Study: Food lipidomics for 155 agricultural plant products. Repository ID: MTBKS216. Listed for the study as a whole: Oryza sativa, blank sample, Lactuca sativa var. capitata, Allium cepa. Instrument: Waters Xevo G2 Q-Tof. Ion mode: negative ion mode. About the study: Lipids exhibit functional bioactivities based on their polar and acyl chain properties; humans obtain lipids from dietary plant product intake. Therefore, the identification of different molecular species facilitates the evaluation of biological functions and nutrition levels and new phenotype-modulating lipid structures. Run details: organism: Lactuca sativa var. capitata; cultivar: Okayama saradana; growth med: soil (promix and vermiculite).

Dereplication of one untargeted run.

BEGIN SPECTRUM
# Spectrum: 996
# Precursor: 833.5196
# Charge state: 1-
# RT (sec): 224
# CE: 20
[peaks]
152.997 [5] C3H6O5P-
241.013 [17]
255.231 [26] C16H31O2-
256.233 [5]
277.217 [9] C18H29O2-
279.231 [19] C18H31O2-
391.213 [4]
391.235 [5] C19H35O8-
553.276 [7] C25H46O11P-
833.519 [100] C43H78O13P- (precursor)
END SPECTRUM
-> Fragments are those of a phosphatidylinositol. Mass fits PI 16:0_18:2, C43H79O13P, as [M-H]-.

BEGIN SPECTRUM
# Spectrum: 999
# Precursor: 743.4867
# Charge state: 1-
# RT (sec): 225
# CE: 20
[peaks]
152.996 [15] C3H6O5P-
227.031 [6] C6H12O7P-
253.218 [20] C16H29O2-
254.225 [4]
279.233 [100] C18H31O2-
280.238 [19]
415.209 [6] C17H36O9P-
507.273 [93] C24H44O9P-
508.276 [24]
743.483 [53] C40H72O10P- (precursor)
END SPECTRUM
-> phosphatidylglycerol (or its isomer BMP); PG 16:1_18:2; C40H73O10P; [M-H]-. Chain lengths come from the fragments; sn-positions and double-bond positions are open.

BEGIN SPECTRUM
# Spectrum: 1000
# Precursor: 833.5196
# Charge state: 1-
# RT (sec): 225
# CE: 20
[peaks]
241.015 [25]
255.234 [19] C16H31O2-
259.027 [3] C13H7O6-
277.207 [14]
277.222 [21]
279.232 [29] C18H31O2-
280.236 [5]
391.228 [10]
553.287 [6]
833.519 [100] C43H78O13P- (precursor)
END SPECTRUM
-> C43H78O13P-; most likely C43H79O13P as [M-H]-. No structure assigned. Class: Glycerophospholipids. Estimated probability 0.93.

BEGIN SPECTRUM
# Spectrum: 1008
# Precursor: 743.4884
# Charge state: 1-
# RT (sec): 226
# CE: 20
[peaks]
152.993 [5]
153.003 [5] C3H5O7-
171.006 [5] C3H8O6P-
253.218 [6] C16H29O2-
255.232 [87] C16H31O2-
256.242 [6]
279.233 [100] C18H31O2-
280.238 [20]
507.271 [24] C24H44O9P-
508.269 [10]
END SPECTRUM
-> C40H72O10P-; most likely C40H73O10P as [M-H]-. No structure assigned. Class: Glycerophospholipids. Estimated probability 0.98.

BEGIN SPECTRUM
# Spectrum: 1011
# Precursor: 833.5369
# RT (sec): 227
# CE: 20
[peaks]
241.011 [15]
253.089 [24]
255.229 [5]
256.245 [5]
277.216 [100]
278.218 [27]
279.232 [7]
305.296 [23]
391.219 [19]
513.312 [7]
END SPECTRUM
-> Unassigned.
